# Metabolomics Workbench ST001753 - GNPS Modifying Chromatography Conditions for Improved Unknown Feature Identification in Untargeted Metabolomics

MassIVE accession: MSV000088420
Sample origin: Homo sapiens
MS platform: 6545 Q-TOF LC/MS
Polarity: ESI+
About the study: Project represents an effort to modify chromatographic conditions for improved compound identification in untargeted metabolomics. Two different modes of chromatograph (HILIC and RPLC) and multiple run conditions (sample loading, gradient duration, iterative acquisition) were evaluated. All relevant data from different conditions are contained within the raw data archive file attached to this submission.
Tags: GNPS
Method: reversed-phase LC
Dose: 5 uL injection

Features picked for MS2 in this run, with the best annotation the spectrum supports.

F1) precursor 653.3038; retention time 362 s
653.298 -> 1.00 = precursor
251.150 -> 0.94 = C12H19N4O2+
635.295 -> 0.55
437.232 -> 0.36
166.060 -> 0.27 = C7H8N3O2+
110.071 -> 0.26 = C5H8N3+
324.146 -> 0.22
630.785 -> 0.15
234.124 -> 0.15
625.304 -> 0.14 = C30H41N8O7+ (CO lost)
569.210 -> 0.12 = C25H29N8O8+ (C6H12 lost)
403.158 -> 0.10
73.048 -> 0.09
613.111 -> 0.09
ID: C31H41N8O8+; most likely C31H40N8O8 as [M+H]+. No structure assigned.
Possible structures for C31H40N8O8 [M+H]+ (probability): CCC(C)C1NC(=O)C(Cc2cnc[nH]2)NC(=O)C(Cc2c[nH]c3ccccc23)NC(=O)C(CCC(=O)O)NC(=O)C(CO)NC1=O (in silico): 0.11; CC(C)CC1NC(=O)C(Cc2cnc[nH]2)NC(=O)C(Cc2c[nH]c3ccccc23)NC(=O)C(CCC(=O)O)NC(=O)C(CO)NC1=O (in silico): 0.05; none of these: 0.84

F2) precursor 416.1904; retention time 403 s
159.116 -> 1.00 = C12H15+
363.142 -> 0.25 = C19H23O7+ (2 H2O + NH3 lost)
159.030 -> 0.08
205.122 -> 0.08 = C13H17O2+
141.018 -> 0.07 = C6H5O4+
119.086 -> 0.06
201.124 -> 0.04
317.134 -> 0.04 = C18H21O5+ (CH9NO4 lost)
115.960 -> 0.04
111.080 -> 0.04 = C7H11O+
85.027 -> 0.04
271.133 -> 0.04
281.819 -> 0.03
281.113 -> 0.03
ID: C19H30NO9+; most likely C19H26O9 as [M+NH4]+. No structure assigned.

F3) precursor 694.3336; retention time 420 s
694.335 -> 1.00 = precursor
579.270 -> 0.45
285.135 -> 0.26
432.201 -> 0.20 = C24H26N5O3+
110.070 -> 0.15 = C5H8N3+
257.137 -> 0.13
414.194 -> 0.08 = C29H24N3+
603.922 -> 0.08
557.267 -> 0.08
295.136 -> 0.07
611.981 -> 0.06
580.274 -> 0.06
551.273 -> 0.06
676.317 -> 0.06 = C38H42N7O5+ (H2O lost)
ID: C38H44N7O6+; most likely C38H43N7O6 as [M+H]+. No structure assigned.

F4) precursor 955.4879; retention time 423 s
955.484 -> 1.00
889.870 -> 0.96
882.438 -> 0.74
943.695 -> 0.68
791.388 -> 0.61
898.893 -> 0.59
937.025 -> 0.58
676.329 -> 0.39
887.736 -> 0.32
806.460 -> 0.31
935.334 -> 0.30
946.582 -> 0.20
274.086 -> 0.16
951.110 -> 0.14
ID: No confident match or formula.

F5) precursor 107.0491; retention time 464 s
77.038 -> 1.00 = C6H5+ (CH2O lost)
107.049 -> 0.49 = precursor
79.054 -> 0.24 = C6H7+ (CO lost)
51.023 -> 0.15 = C4H3+ (C3H4O lost)
65.038 -> 0.14 = C5H5+ (C2H2O lost)
80.050 -> 0.13
91.054 -> 0.12
81.032 -> 0.08 = C5H5O+ (C2H2 lost)
55.019 -> 0.07 = C3H3O+ (C4H4 lost)
71.930 -> 0.05
79.019 -> 0.04
77.112 -> 0.04
53.039 -> 0.04
56.942 -> 0.03
ID: Composition C7H7O+; not identified further.

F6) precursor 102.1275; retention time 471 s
58.066 -> 1.00 = C3H8N+ (C3H8 lost)
73.938 -> 0.52
72.937 -> 0.49
102.128 -> 0.39 = precursor
46.065 -> 0.39 = C2H8N+ (C4H8 lost)
74.097 -> 0.28 = C4H12N+ (C2H4 lost)
41.039 -> 0.13 = C3H5+ (C3H11N lost)
83.928 -> 0.11
45.034 -> 0.09
59.013 -> 0.07
57.934 -> 0.05
56.936 -> 0.04
84.940 -> 0.04
46.027 -> 0.03
ID: C6H16N+; most likely C6H15N as [M+H]+. No structure assigned.
Possible structures for C6H15N [M+H]+ (probability): Triethylamine, CCN(CC)CC: 0.36; none of these: 0.64

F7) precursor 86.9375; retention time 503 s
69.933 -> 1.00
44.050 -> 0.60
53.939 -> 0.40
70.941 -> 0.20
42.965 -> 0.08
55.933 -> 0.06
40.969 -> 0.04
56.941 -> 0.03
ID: Not annotated.

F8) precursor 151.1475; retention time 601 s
95.086 -> 1.00 = C7H11+ (C4H8 lost)
109.101 -> 0.49 = C8H13+ (C3H6 lost)
67.055 -> 0.42
81.069 -> 0.34 = C6H9+ (C5H10 lost)
57.070 -> 0.30 = C4H9+ (C7H10 lost)
55.054 -> 0.21 = C4H7+ (C7H12 lost)
79.054 -> 0.21 = C6H7+ (C5H12 lost)
43.055 -> 0.17 = C3H7+ (C8H12 lost)
69.072 -> 0.16
41.039 -> 0.15 = C3H5+ (C8H14 lost)
93.068 -> 0.14 = C7H9+ (C4H10 lost)
107.083 -> 0.13
91.054 -> 0.12
105.068 -> 0.09
ID: Composition C11H19+; not identified further.

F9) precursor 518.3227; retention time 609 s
518.329 -> 1.00
104.107 -> 0.64 = C5H14NO+
184.072 -> 0.58 = C5H15NO4P+
343.223 -> 0.50 = C15H36O6P+ (C11H13NO lost)
307.261 -> 0.41 = C20H35O2+
465.282 -> 0.38
402.144 -> 0.35
508.337 -> 0.35
201.143 -> 0.33
209.155 -> 0.25
354.167 -> 0.24 = C14H29NO7P+ (C12H20 lost)
217.028 -> 0.23
179.174 -> 0.22
319.222 -> 0.22
ID: Fragments are those of a lysophosphatidylcholine. Mass fits LPC 18:3, C26H48NO7P, as [M+H]+.

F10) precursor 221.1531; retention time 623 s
81.068 -> 1.00 = C6H9+ (C8H12O2 lost)
43.054 -> 0.77 = C3H7+ (C11H14O2 lost)
57.069 -> 0.76 = C4H9+ (C10H12O2 lost)
119.085 -> 0.63 = C9H11+ (C5H10O2 lost)
43.017 -> 0.47 = C2H3O+ (C12H18O lost)
175.144 -> 0.44
133.064 -> 0.43 = C9H9O+ (C5H12O lost)
123.044 -> 0.43 = C7H7O2+ (C7H14 lost)
147.079 -> 0.41 = C10H11O+ (C4H10O lost)
161.096 -> 0.37 = C11H13O+ (C3H8O lost)
165.090 -> 0.36 = C10H13O2+ (C4H8 lost)
55.054 -> 0.36 = C4H7+ (C10H14O2 lost)
161.131 -> 0.33 = C12H17+ (C2H4O2 lost)
188.987 -> 0.31
ID: C14H21O2+; most likely C14H20O2 as [M+H]+. No structure assigned.

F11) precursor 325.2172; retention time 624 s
325.215 -> 1.00 = precursor
121.100 -> 0.75 = C9H13+
93.069 -> 0.65 = C7H9+
73.040 -> 0.49
79.054 -> 0.40 = C6H7+
55.055 -> 0.34 = C4H7+
119.083 -> 0.31
141.067 -> 0.24
91.053 -> 0.23 = C7H7+
145.100 -> 0.22 = C11H13+ (C11H16O2 lost)
67.055 -> 0.22 = C5H7+
157.099 -> 0.21
81.069 -> 0.21 = C6H9+
117.070 -> 0.20 = C9H9+
ID: Composition C22H29O2+; not identified further.

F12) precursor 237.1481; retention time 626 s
177.128 -> 1.00 = C12H17O+ (C2H4O2 lost)
135.080 -> 0.60 = C9H11O+ (C5H10O2 lost)
191.143 -> 0.18 = C13H19O+ (CH2O2 lost)
121.101 -> 0.18 = C9H13+ (C5H8O3 lost)
135.115 -> 0.15
55.018 -> 0.12 = C3H3O+ (C11H18O2 lost)
71.086 -> 0.12 = C5H11+ (C9H10O3 lost)
145.102 -> 0.08
57.070 -> 0.08 = C4H9+ (C10H12O3 lost)
95.086 -> 0.08
83.048 -> 0.08 = C5H7O+ (C9H14O2 lost)
131.083 -> 0.08
69.070 -> 0.07 = C5H9+ (C9H12O3 lost)
73.029 -> 0.07 = C3H5O2+ (C11H16O lost)
ID: Composition C14H21O3+; not identified further.

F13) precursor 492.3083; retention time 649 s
184.072 -> 1.00 = C5H15NO4P+
104.107 -> 0.53 = C5H14NO+
492.309 -> 0.44 = precursor
474.298 -> 0.07 = C24H45NO6P+ (H2O lost)
60.080 -> 0.07 = C3H10N+
163.013 -> 0.05
451.214 -> 0.04
195.097 -> 0.04
127.113 -> 0.04
413.177 -> 0.04
433.201 -> 0.04
273.217 -> 0.04
235.133 -> 0.04
100.110 -> 0.04
ID: Lipid: LPC 16:2 (C24H46NO7P, [M+H]+). Double-bond position and branching are not determined.

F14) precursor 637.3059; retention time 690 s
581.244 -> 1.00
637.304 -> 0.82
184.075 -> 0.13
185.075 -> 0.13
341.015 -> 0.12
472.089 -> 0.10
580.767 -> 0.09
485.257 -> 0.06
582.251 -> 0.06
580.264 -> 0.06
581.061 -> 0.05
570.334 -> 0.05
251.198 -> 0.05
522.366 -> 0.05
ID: No annotation.

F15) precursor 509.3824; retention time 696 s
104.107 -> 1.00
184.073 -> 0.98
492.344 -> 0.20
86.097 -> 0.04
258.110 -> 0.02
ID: Unassigned.

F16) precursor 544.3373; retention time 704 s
104.107 -> 1.00 = C5H14NO+
485.261 -> 0.63 = C23H43NaO7P+ (C3H9N lost)
544.336 -> 0.59 = precursor
86.096 -> 0.11 = C5H12N+
229.142 -> 0.07
105.111 -> 0.07
527.400 -> 0.06
339.289 -> 0.06 = C21H39O3+
486.266 -> 0.05
184.072 -> 0.04
146.982 -> 0.04 = C4H4O4P+
263.234 -> 0.04
60.081 -> 0.03
45.034 -> 0.03
ID: Level 3: C26H52NO7P | [M+Na]+ | LPC 18:1 or isomer.

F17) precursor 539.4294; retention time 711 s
111.044 -> 1.00 = C6H7O2+
101.060 -> 0.56 = C5H9O2+
503.408 -> 0.46 = C32H55O4+ (2 H2O lost)
521.420 -> 0.42 = C32H57O5+ (H2O lost)
129.054 -> 0.39 = C6H9O3+
97.101 -> 0.36 = C7H13+
260.139 -> 0.29 = C16H20O3+•
391.357 -> 0.28 = C26H47O2+ (C6H12O4 lost)
375.363 -> 0.28 = C26H47O+ (C6H12O5 lost)
125.132 -> 0.24 = C9H17+
223.169 -> 0.21 = C14H23O2+
111.117 -> 0.21 = C8H15+
184.075 -> 0.20
57.071 -> 0.19 = C4H9+
ID: Level 4: C32H58O6 | [M+H]+.

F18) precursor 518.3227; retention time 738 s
104.107 -> 1.00 = C5H14NO+
459.247 -> 0.91 = C21H41NaO7P+ (C3H9N lost)
518.321 -> 0.54 = precursor
86.097 -> 0.14
460.251 -> 0.08
88.111 -> 0.06
100.111 -> 0.05
313.276 -> 0.05
239.164 -> 0.05
246.944 -> 0.04
146.982 -> 0.04 = C4H4O4P+
473.315 -> 0.03
90.975 -> 0.03
500.405 -> 0.03
ID: [M+Na]+ of C24H50NO7P. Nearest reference: LPC 16:0; the fit is partial.

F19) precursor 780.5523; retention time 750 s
780.553 -> 1.00 = precursor
184.073 -> 0.96 = C5H15NO4P+
118.122 -> 0.08 = C6H16NO+
185.074 -> 0.04
621.481 -> 0.03
735.364 -> 0.03
762.543 -> 0.02
86.097 -> 0.02
ID: PC 36:5, C44H78NO8P, [M+H]+; phosphatidylcholine by its class-specific fragments.

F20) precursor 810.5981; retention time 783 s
184.074 -> 1.00 = C12H10NO+
792.588 -> 0.61 = C46H83NO7P+ (H2O lost)
810.597 -> 0.33 = precursor
793.586 -> 0.13
776.509 -> 0.06
723.528 -> 0.06 = C42H76O7P+ (C4H9NO lost)
599.492 -> 0.05
794.486 -> 0.04
185.077 -> 0.04
186.077 -> 0.04
684.444 -> 0.03
509.748 -> 0.03
651.535 -> 0.03
664.453 -> 0.03
ID: phosphatidylcholine; PC 38:4; C46H84NO8P; [M+H]+.

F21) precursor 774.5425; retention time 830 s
385.270 -> 1.00
390.277 -> 0.49
774.540 -> 0.33 = precursor
633.521 -> 0.21 = C43H69O3+ (C2H8NO4P lost)
634.535 -> 0.12
147.116 -> 0.12 = C11H15+
184.076 -> 0.10 = C12H10NO+
93.069 -> 0.08 = C7H9+
164.008 -> 0.07
386.274 -> 0.07
185.078 -> 0.07
213.164 -> 0.06
508.284 -> 0.05
219.136 -> 0.05 = C14H19O2+
ID: Composition C45H77NO7P+; not identified further.

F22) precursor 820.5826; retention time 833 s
184.072 -> 1.00 = C5H15NO4P+
820.583 -> 0.79 = precursor
780.546 -> 0.09 = C44H79NO8P+ (C3H4 lost)
808.583 -> 0.06
809.585 -> 0.06
86.096 -> 0.06 = C5H12N+
781.556 -> 0.04
479.330 -> 0.02
503.326 -> 0.02
807.560 -> 0.02
104.105 -> 0.02
478.318 -> 0.02
174.143 -> 0.02
125.000 -> 0.02
ID: Composition C47H83NO8P+; not identified further.

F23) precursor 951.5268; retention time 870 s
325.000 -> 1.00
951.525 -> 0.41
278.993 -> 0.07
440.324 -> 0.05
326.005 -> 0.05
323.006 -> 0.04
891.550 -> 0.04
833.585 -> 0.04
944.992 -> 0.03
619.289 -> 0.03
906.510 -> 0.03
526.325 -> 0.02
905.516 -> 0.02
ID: Unknown.

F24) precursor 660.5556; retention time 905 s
339.290 -> 1.00
269.226 -> 0.45 = C20H29+
625.518 -> 0.39 = C41H69O4+ (H2O + NH3 lost)
287.235 -> 0.32 = C20H31O+
203.179 -> 0.19 = C15H23+
361.275 -> 0.18 = C26H35N+•
172.120 -> 0.11
109.099 -> 0.11 = C8H13+
85.064 -> 0.10 = C5H9O+
189.164 -> 0.09 = C14H21+
279.192 -> 0.08 = C17H27O3+
145.102 -> 0.08
135.119 -> 0.08
626.517 -> 0.07
ID: Composition C41H74NO5+; not identified further. Class: Glycerolipids.

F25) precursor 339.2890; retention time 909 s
339.289 -> 1.00 = precursor
69.069 -> 0.87 = C5H9+
95.085 -> 0.65 = C7H11+
81.069 -> 0.61 = C6H9+
55.054 -> 0.59 = C4H7+
57.033 -> 0.53 = C3H5O+
97.100 -> 0.39 = C7H13+
67.054 -> 0.38 = C5H7+
83.085 -> 0.36 = C6H11+
121.100 -> 0.35 = C9H13+
71.085 -> 0.28 = C5H11+
93.068 -> 0.28 = C7H9+
57.069 -> 0.28 = C4H9+
135.114 -> 0.25
ID: Composition C21H39O3+; not identified further.

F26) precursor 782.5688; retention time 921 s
782.569 -> 1.00 = precursor
184.072 -> 0.57
723.492 -> 0.10 = C39H73NaO8P+ (C3H9N lost)
146.981 -> 0.06 = C2H5NaO4P+
723.548 -> 0.05
86.096 -> 0.05 = C5H12N+
149.132 -> 0.04 = C11H17+
599.494 -> 0.04
724.399 -> 0.03
724.560 -> 0.02
60.080 -> 0.02 = C3H10N+
641.581 -> 0.02
600.577 -> 0.02
313.193 -> 0.02
ID: Composition C42H82NNaO8P+; not identified further.

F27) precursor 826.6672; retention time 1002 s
184.073 -> 1.00 = C5H15NO4P+
826.665 -> 0.50 = precursor
85.102 -> 0.03
104.106 -> 0.03
805.662 -> 0.02
ID: [M+H]+ of PC O-40:3, C48H92NO7P (rule-based lipid annotation). Only the total of carbons and double bonds is known.

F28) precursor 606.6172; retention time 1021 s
606.614 -> 1.00 = precursor
266.284 -> 0.75 = C18H36N+
588.606 -> 0.58 = C40H78NO+ (H2O lost)
284.292 -> 0.34 = C18H38NO+
340.356 -> 0.25 = C22H46NO+
97.100 -> 0.12 = C7H13+
267.287 -> 0.12
85.101 -> 0.08 = C6H13+
589.610 -> 0.08
178.111 -> 0.07
90.977 -> 0.06
57.070 -> 0.06 = C4H9+
285.284 -> 0.04
374.864 -> 0.04
ID: Composition C40H80NO2+; not identified further.
Possible structures for C40H79NO2 [M+H]+ (probability): N-[(E,2S,3R)-3-hydroxyoctadec-4-en-2-yl]docosanamide, CCCCCCCCCCCCCC=CC(O)C(C)NC(=O)CCCCCCCCCCCCCCCCCCCCC: 0.30; CCCCCCCCCCCCCC=CC(O)CCNC(=O)CCCCCCCCCCCCCCCCCCCCC (in silico): 0.03; CCCCCCCCCCCCCC=CCC(CO)NC(=O)CCCCCCCCCCCCCCCCCCCCC (in silico): 0.03; none of these: 0.64

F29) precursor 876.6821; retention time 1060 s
876.679 -> 1.00 = precursor
184.072 -> 0.61 = C5H15NO4P+
808.580 -> 0.22
809.579 -> 0.07
185.076 -> 0.04
631.402 -> 0.04
158.964 -> 0.03
124.997 -> 0.03
854.652 -> 0.03
837.673 -> 0.03 = C50H94O7P+ (C2HN lost)
780.535 -> 0.03
538.338 -> 0.03
805.709 -> 0.03
847.478 -> 0.03
ID: Level 3: PC O-44:6 | C52H94NO7P | [M+H]+.

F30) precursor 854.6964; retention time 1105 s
184.072 -> 1.00 = C5H15NO4P+
854.699 -> 0.96 = precursor
577.102 -> 0.07
515.434 -> 0.07
226.952 -> 0.06
503.214 -> 0.05
156.982 -> 0.05
719.776 -> 0.05
741.775 -> 0.03
312.991 -> 0.03
574.462 -> 0.03
378.910 -> 0.03
552.517 -> 0.02
306.890 -> 0.02
ID: Level 3: PC O-42:3 | C50H96NO7P | [M+H]+. Only the total of carbons and double bonds is known.
